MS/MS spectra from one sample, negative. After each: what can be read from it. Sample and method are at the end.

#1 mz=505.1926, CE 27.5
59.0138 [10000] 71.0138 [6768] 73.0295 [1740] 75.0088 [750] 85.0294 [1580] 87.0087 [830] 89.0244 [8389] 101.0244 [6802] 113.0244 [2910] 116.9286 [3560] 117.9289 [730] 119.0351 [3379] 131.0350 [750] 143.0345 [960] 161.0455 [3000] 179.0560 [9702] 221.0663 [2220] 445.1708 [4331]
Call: Level 3: related to the [M+HCOO]- ion of Phenethyl sophoroside, OCC1OC(OC2C(OCCc3ccccc3)OC(CO)C(O)C2O)C(O)C(O)C1O, with +CH2 (+14.0157 Da). Likely C21H32O11, observed as [M+HCOO]-. Reads as one more CH2 (methylated form or homolog). The formula is firmer than the structure.
Peak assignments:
  445.1708: C20H29O11- loss of C2H4O2
  221.0663: C8H13O7-
  179.0560: C6H11O6-
  161.0455: C6H9O5-
  143.0345: C6H7O4-
  131.0350: C5H7O4-
  119.0351: C4H7O4-
  113.0244: C5H5O3-
  101.0244: C4H5O3-
  89.0244: C3H5O3-
  87.0087: C3H3O3-
  85.0294: C4H5O2-
  75.0088: C2H3O3-
  73.0295: C3H5O2-
  71.0138: C3H3O2-
  59.0138: C2H3O2-

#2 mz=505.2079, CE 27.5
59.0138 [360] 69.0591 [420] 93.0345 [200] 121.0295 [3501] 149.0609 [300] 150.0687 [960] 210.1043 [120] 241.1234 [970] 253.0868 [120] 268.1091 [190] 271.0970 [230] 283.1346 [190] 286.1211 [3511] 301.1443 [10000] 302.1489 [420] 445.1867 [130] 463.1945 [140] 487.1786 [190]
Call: Likely formula C26H34O10 ([M-H]-, ion C26H33O10-).
Peak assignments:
  301.1443: C18H21O4-
  286.1211: C17H18O4-•
  241.1234: C16H17O2-
  121.0295: C7H5O2-

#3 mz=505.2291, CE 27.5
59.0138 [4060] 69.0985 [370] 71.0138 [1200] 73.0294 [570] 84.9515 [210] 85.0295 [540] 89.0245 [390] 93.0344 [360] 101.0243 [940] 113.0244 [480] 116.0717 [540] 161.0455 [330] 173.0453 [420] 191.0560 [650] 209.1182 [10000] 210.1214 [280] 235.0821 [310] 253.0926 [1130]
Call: Best ion formula, uncertain: C23H37O12-.
Peak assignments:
  253.0926: C9H17O8-
  209.1182: C12H17O3-
  191.0560: C7H11O6-
  173.0453: C7H9O5-
  113.0244: C5H5O3-
  101.0243: C4H5O3-
  85.0295: C4H5O2-
  73.0294: C3H5O2-
  71.0138: C3H3O2-
  59.0138: C2H3O2-

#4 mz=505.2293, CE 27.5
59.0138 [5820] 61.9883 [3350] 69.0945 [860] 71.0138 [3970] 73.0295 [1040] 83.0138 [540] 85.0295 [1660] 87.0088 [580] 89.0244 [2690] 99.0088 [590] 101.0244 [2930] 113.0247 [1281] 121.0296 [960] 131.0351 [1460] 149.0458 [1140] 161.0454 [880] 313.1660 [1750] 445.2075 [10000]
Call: The ion is C23H37O12-.
Peak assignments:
  445.2075: C21H33O10- loss of C2H4O2
  313.1660: C16H25O6- loss of C7H12O6
  161.0454: C6H9O5-
  149.0458: C5H9O5-
  131.0351: C5H7O4-
  121.0296: C7H5O2-
  113.0247: C5H5O3-
  101.0244: C4H5O3-
  99.0088: C4H3O3-
  89.0244: C3H5O3-
  87.0088: C3H3O3-
  85.0295: C4H5O2-
  83.0138: C4H3O2-
  73.0295: C3H5O2-
  71.0138: C3H3O2-
  59.0138: C2H3O2-

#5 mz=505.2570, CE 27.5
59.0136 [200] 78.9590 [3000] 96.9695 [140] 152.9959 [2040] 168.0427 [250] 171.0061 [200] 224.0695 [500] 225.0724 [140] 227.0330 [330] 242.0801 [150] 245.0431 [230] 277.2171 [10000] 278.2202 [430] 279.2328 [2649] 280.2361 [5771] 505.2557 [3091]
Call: Fragments are those of a lysophosphatidylglycerol. Mass fits LPG 18:3, C24H43O9P, as [M-H]-.
Peak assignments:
  505.2557: C24H42O9P- (precursor)
  279.2328: C18H31O2-
  277.2171: C18H29O2-
  152.9959: C3H6O5P-
  78.9590: O3P-

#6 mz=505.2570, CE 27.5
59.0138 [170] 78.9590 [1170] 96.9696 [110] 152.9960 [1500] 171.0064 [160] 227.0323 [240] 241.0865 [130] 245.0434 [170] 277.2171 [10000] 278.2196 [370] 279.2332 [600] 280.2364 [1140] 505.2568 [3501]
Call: lysophosphatidylglycerol; LPG 18:3; C24H43O9P; [M-H]-.
Peak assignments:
  505.2568: C24H42O9P- (precursor)
  279.2332: C18H31O2-
  277.2171: C18H29O2-
  152.9960: C3H6O5P-
  78.9590: O3P-

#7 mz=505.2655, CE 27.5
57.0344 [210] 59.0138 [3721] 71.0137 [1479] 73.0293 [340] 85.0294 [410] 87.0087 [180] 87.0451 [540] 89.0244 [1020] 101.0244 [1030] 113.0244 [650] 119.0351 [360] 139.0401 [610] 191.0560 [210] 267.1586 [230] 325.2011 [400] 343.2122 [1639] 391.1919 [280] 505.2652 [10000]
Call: The ion is C24H41O11-.
Peak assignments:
  505.2652: C24H41O11- (precursor)
  343.2122: C18H31O6- loss of C6H10O5
  325.2011: C18H29O5- loss of C6H12O6
  191.0560: C7H11O6-
  139.0401: C7H7O3-
  119.0351: C4H7O4-
  113.0244: C5H5O3-
  101.0244: C4H5O3-
  89.0244: C3H5O3-
  87.0451: C4H7O2-
  87.0087: C3H3O3-
  85.0294: C4H5O2-
  73.0293: C3H5O2-
  71.0137: C3H3O2-
  59.0138: C2H3O2-
  57.0344: C3H5O-

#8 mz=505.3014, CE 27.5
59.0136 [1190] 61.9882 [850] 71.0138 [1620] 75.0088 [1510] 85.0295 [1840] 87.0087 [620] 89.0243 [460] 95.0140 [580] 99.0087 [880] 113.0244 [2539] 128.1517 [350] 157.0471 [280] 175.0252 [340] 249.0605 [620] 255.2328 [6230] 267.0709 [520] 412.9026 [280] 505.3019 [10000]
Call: The ion is C25H45O10-. Class: Fatty Acyls.
Peak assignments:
  505.3019: C25H45O10- (precursor)
  255.2328: C16H31O2-
  175.0252: C6H7O6-
  113.0244: C5H5O3-
  99.0087: C4H3O3-
  95.0140: C5H3O2-
  89.0243: C3H5O3-
  87.0087: C3H3O3-
  85.0295: C4H5O2-
  75.0088: C2H3O3-
  71.0138: C3H3O2-
  59.0136: C2H3O2-

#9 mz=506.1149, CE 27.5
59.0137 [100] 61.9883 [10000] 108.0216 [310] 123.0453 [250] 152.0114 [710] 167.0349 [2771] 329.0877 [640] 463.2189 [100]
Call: Formula only (level 4): ion C19H24NO15-; adduct uncertain.
Peak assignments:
  329.0877: C14H17O9- loss of C5H7NO6
  167.0349: C8H7O4-

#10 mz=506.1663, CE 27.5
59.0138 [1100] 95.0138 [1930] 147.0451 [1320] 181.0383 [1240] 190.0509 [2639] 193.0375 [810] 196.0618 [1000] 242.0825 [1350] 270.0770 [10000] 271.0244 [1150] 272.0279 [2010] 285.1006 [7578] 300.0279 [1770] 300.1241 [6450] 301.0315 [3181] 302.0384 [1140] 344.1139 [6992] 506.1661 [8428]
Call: Likely formula C24H29NO11 ([M-H]-, ion C24H28NO11-).
Candidates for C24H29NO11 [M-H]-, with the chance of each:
  0.18 COc1cc(C(=O)NC(Cc2ccccc2)C(=O)O)cc(OC)c1OC1OC(CO)C(O)C(O)C1O (in silico)
  0.07 COc1cc(C(=O)NC(Cc2ccccc2)C(=O)O)cc(OC2OC(CO)C(O)C(O)C2O)c1OC (in silico)
  0.75 none of these
Peak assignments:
  506.1661: C24H28NO11- (precursor)
  344.1139: C18H18NO6- loss of C6H10O5
  300.1241: C17H18NO4-
  300.0279: C15H8O7-•
  285.1006: C16H15NO4-•
  270.0770: C15H12NO4-
  242.0825: C14H12NO3-
  196.0618: C9H10NO4-
  190.0509: C10H8NO3-
  181.0383: C8H7NO4-•
  147.0451: C9H7O2-
  95.0138: C5H3O2-
  59.0138: C2H3O2-

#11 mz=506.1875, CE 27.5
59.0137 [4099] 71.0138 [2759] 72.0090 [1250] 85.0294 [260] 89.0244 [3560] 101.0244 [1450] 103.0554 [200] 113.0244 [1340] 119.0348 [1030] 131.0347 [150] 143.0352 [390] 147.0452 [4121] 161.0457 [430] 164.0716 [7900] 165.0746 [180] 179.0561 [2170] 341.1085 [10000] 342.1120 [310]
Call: The ion is best explained as C21H32NO13-.
Peak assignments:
  341.1085: C12H21O11- loss of C9H11NO2
  179.0561: C6H11O6-
  164.0716: C9H10NO2-
  161.0457: C6H9O5-
  147.0452: C9H7O2-
  119.0348: C4H7O4-
  113.0244: C5H5O3-
  101.0244: C4H5O3-
  89.0244: C3H5O3-
  72.0090: C2H2NO2-
  71.0138: C3H3O2-
  59.0137: C2H3O2-

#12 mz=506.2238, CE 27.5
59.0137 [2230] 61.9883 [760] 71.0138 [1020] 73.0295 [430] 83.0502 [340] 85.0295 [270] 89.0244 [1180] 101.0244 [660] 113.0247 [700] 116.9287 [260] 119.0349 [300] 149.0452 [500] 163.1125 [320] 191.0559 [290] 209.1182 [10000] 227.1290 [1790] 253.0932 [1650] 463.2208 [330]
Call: Best ion formula, uncertain: C22H36NO12-.
Peak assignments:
  253.0932: C9H17O8-
  227.1290: C12H19O4-
  209.1182: C12H17O3-
  149.0452: C5H9O5-
  113.0247: C5H5O3-
  101.0244: C4H5O3-
  89.0244: C3H5O3-
  73.0295: C3H5O2-
  71.0138: C3H3O2-
  59.0137: C2H3O2-

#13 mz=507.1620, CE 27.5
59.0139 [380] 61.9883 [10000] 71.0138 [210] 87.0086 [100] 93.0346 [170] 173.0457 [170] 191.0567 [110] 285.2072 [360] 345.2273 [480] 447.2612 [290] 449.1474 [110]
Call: Unassigned.

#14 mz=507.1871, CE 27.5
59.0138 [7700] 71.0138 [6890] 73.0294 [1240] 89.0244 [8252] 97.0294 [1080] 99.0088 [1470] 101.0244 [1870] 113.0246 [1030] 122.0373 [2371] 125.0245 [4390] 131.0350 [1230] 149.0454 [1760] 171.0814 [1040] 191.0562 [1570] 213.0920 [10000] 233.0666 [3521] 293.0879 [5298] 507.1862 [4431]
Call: The ion is C25H31O11-.
Peak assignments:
  507.1862: C25H31O11- (precursor)
  293.0879: C11H17O9-
  233.0666: C9H13O7-
  213.0920: C14H13O2-
  191.0562: C7H11O6-
  171.0814: C12H11O-
  149.0454: C5H9O5-
  131.0350: C5H7O4-
  125.0245: C6H5O3-
  122.0373: C7H6O2-•
  113.0246: C5H5O3-
  101.0244: C4H5O3-
  99.0088: C4H3O3-
  97.0294: C5H5O2-
  89.0244: C3H5O3-
  73.0294: C3H5O2-
  71.0138: C3H3O2-
  59.0138: C2H3O2-

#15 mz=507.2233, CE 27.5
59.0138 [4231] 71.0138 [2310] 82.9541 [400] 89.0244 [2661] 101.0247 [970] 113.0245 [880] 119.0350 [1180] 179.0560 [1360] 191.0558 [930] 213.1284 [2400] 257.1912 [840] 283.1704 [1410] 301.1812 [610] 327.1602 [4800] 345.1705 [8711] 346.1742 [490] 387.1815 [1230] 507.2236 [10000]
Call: Likely formula C26H36O10 ([M-H]-, ion C26H35O10-).
Peak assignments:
  507.2236: C26H35O10- (precursor)
  387.1815: C22H27O6- loss of C4H8O4
  345.1705: C20H25O5- loss of C6H10O5
  327.1602: C20H23O4- loss of C6H12O6
  301.1812: C19H25O3-
  283.1704: C19H23O2-
  257.1912: C18H25O-
  213.1284: C15H17O-
  191.0558: C7H11O6-
  179.0560: C6H11O6-
  119.0350: C4H7O4-
  113.0245: C5H5O3-
  101.0247: C4H5O3-
  89.0244: C3H5O3-
  71.0138: C3H3O2-
  59.0138: C2H3O2-

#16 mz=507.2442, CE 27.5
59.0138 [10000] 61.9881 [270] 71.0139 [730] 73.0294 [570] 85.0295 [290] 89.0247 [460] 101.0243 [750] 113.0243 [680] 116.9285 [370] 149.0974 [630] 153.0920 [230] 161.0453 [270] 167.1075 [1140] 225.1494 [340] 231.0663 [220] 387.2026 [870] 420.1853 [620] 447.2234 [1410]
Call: The ion is C23H39O12-.
Peak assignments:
  447.2234: C21H35O10- loss of C2H4O2
  387.2026: C19H31O8- loss of C4H8O4
  167.1075: C10H15O2-
  149.0974: C10H13O-
  113.0243: C5H5O3-
  101.0243: C4H5O3-
  89.0247: C3H5O3-
  73.0294: C3H5O2-
  71.0139: C3H3O2-
  59.0138: C2H3O2-

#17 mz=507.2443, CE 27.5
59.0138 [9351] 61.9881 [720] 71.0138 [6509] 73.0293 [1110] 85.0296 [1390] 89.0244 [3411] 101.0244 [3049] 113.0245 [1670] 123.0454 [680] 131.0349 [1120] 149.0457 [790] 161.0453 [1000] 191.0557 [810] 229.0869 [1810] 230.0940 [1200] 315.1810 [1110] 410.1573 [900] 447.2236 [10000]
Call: Likely formula C21H36O10 ([M+CH3COO]-, ion C23H39O12-). Class: Prenol lipids.
Peak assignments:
  447.2236: C21H35O10- loss of C2H4O2
  315.1810: C16H27O6- loss of C7H12O6
  230.0940: C14H14O3-•
  229.0869: C14H13O3-
  191.0557: C7H11O6-
  161.0453: C6H9O5-
  149.0457: C5H9O5-
  131.0349: C5H7O4-
  123.0454: C7H7O2-
  113.0245: C5H5O3-
  101.0244: C4H5O3-
  89.0244: C3H5O3-
  85.0296: C4H5O2-
  73.0293: C3H5O2-
  71.0138: C3H3O2-
  59.0138: C2H3O2-

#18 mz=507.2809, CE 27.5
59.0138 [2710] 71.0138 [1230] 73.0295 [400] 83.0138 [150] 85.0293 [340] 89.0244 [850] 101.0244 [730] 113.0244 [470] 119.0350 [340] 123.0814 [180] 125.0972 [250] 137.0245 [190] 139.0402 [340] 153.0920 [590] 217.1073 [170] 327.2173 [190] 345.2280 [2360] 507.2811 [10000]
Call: The ion is C24H43O11-.
Peak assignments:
  507.2811: C24H43O11- (precursor)
  345.2280: C18H33O6- loss of C6H10O5
  327.2173: C18H31O5- loss of C6H12O6
  217.1073: C10H17O5-
  153.0920: C9H13O2-
  139.0402: C7H7O3-
  137.0245: C7H5O3-
  125.0972: C8H13O-
  123.0814: C8H11O-
  119.0350: C4H7O4-
  113.0244: C5H5O3-
  101.0244: C4H5O3-
  89.0244: C3H5O3-
  85.0293: C4H5O2-
  83.0138: C4H3O2-
  73.0295: C3H5O2-
  71.0138: C3H3O2-
  59.0138: C2H3O2-

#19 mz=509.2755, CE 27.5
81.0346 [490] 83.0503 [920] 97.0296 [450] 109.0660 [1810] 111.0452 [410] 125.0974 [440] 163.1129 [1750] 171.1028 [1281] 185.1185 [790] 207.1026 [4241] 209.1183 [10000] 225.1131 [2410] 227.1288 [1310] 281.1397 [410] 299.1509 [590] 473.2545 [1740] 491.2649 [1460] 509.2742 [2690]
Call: Likely formula C27H42O9 ([M-H]-, ion C27H41O9-).
Peak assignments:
  509.2742: C27H41O9- (precursor)
  491.2649: C27H39O8- loss of H2O
  473.2545: C27H37O7- loss of 2 H2O
  299.1509: C15H23O6-
  281.1397: C15H21O5-
  227.1288: C12H19O4-
  225.1131: C12H17O4-
  209.1183: C12H17O3-
  207.1026: C12H15O3-
  185.1185: C10H17O3-
  171.1028: C9H15O3-
  163.1129: C11H15O-
  125.0974: C8H13O-
  111.0452: C6H7O2-
  109.0660: C7H9O-
  97.0296: C5H5O2-
  83.0503: C5H7O-
  81.0346: C5H5O-

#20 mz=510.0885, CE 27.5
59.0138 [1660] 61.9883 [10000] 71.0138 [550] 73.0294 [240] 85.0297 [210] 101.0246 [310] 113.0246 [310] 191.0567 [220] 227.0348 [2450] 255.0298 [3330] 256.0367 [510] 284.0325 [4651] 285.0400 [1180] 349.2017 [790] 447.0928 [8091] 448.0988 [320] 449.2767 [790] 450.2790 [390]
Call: Precursor ion composition C21H20NO14-; no structure assigned.
Peak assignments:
  285.0400: C15H9O6-
  284.0325: C15H8O6-•
  227.0348: C13H7O4-
  71.0138: C3H3O2-
  59.0138: C2H3O2-

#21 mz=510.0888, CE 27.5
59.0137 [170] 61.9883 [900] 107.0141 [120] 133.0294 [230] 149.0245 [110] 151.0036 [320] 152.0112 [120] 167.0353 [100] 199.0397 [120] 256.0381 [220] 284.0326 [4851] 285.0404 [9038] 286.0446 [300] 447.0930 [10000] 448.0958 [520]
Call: C21H20NO14- fits the precursor and fragments; [M-H]- of C21H21NO14. Structure not assigned.
Peak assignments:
  285.0404: C15H9O6-
  284.0326: C15H8O6-•

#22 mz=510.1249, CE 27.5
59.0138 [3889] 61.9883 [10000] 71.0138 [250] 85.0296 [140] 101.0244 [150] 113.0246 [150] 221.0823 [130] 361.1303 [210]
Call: Precursor ion composition C22H24NO13-; no structure assigned.
Peak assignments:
  59.0138: C2H3O2-

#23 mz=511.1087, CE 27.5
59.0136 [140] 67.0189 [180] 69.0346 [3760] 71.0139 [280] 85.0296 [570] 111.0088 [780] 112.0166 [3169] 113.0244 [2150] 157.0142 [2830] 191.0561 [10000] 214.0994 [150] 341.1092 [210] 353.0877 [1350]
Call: Best ion formula, uncertain: C22H23O14-.
Peak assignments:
  353.0877: C16H17O9- loss of C6H6O5
  191.0561: C7H11O6-
  157.0142: C6H5O5-
  113.0244: C5H5O3-
  112.0166: C5H4O3-•
  111.0088: C5H3O3-
  85.0296: C4H5O2-
  69.0346: C4H5O-

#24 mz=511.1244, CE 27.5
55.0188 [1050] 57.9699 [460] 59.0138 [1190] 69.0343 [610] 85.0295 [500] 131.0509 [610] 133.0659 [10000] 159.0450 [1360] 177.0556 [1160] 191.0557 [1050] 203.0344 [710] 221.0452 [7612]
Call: Best ion formula, uncertain: C26H23O11-.
Peak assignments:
  221.0452: C11H9O5-
  203.0344: C11H7O4-
  191.0557: C7H11O6-
  177.0556: C10H9O3-
  159.0450: C10H7O2-
  133.0659: C9H9O-
  131.0509: C9H7O-
  85.0295: C4H5O2-
  69.0343: C4H5O-
  59.0138: C2H3O2-
  55.0188: C3H3O-

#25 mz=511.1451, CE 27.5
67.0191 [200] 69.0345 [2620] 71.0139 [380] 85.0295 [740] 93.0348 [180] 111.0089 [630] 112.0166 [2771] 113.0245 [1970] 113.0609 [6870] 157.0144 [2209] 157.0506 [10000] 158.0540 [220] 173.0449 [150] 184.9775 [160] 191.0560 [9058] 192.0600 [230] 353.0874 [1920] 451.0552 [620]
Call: Formula C23H28O13 ([M-H]-), rings plus double bonds: 10. No structure assigned.
Peak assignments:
  353.0874: C16H17O9- loss of C7H10O4
  191.0560: C7H11O6-
  157.0506: C7H9O4-
  157.0144: C6H5O5-
  113.0609: C6H9O2-
  113.0245: C5H5O3-
  112.0166: C5H4O3-•
  111.0089: C5H3O3-
  85.0295: C4H5O2-
  69.0345: C4H5O-

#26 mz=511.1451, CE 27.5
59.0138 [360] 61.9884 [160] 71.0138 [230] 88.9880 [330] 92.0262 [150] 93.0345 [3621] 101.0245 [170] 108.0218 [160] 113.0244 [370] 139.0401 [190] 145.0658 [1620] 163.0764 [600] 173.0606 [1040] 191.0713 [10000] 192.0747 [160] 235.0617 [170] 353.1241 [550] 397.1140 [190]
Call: Best ion formula, uncertain: C23H27O13-.
Peak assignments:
  353.1241: C17H21O8- loss of C6H6O5
  191.0713: C11H11O3-
  173.0606: C11H9O2-
  163.0764: C10H11O2-
  145.0658: C10H9O-
  93.0345: C6H5O-

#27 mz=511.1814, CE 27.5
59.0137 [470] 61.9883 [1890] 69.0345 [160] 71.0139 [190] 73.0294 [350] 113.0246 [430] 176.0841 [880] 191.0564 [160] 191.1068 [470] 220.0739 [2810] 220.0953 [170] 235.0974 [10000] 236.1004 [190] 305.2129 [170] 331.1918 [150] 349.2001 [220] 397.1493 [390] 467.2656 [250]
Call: The ion is C24H31O12-.
Peak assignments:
  235.0974: C13H15O4-
  220.0739: C12H12O4-•
  113.0246: C5H5O3-
  59.0137: C2H3O2-

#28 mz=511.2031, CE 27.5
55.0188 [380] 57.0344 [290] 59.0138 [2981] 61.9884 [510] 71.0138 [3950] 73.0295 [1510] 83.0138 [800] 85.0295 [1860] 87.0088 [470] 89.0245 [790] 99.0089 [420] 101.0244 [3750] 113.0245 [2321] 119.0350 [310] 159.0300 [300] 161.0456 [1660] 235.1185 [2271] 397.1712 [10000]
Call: Best ion formula, uncertain: C21H35O14-.
Peak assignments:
  397.1712: C16H29O11- loss of C5H6O3
  235.1185: C10H19O6-
  161.0456: C6H9O5-
  113.0245: C5H5O3-
  101.0244: C4H5O3-
  99.0089: C4H3O3-
  89.0245: C3H5O3-
  87.0088: C3H3O3-
  85.0295: C4H5O2-
  83.0138: C4H3O2-
  73.0295: C3H5O2-
  71.0138: C3H3O2-
  59.0138: C2H3O2-

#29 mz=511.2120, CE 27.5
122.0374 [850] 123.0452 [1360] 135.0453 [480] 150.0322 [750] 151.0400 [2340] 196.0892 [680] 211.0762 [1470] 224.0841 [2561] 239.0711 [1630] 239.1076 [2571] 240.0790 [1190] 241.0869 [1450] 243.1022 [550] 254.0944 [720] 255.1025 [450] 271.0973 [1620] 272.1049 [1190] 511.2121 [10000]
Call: Likely formula C32H32O6 ([M-H]-, ion C32H31O6-).
Peak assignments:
  511.2121: C32H31O6- (precursor)
  272.1049: C16H16O4-•
  271.0973: C16H15O4-
  255.1025: C16H15O3-
  254.0944: C16H14O3-•
  243.1022: C15H15O3-
  241.0869: C15H13O3-
  240.0790: C15H12O3-•
  239.1076: C16H15O2-
  239.0711: C15H11O3-
  224.0841: C15H12O2-•
  211.0762: C14H11O2-
  196.0892: C14H12O-•
  151.0400: C8H7O3-
  150.0322: C8H6O3-•
  135.0453: C8H7O2-
  123.0452: C7H7O2-
  122.0374: C7H6O2-•

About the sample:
Study organism: Stemona japonica
Instrument: Q Exactive
Title: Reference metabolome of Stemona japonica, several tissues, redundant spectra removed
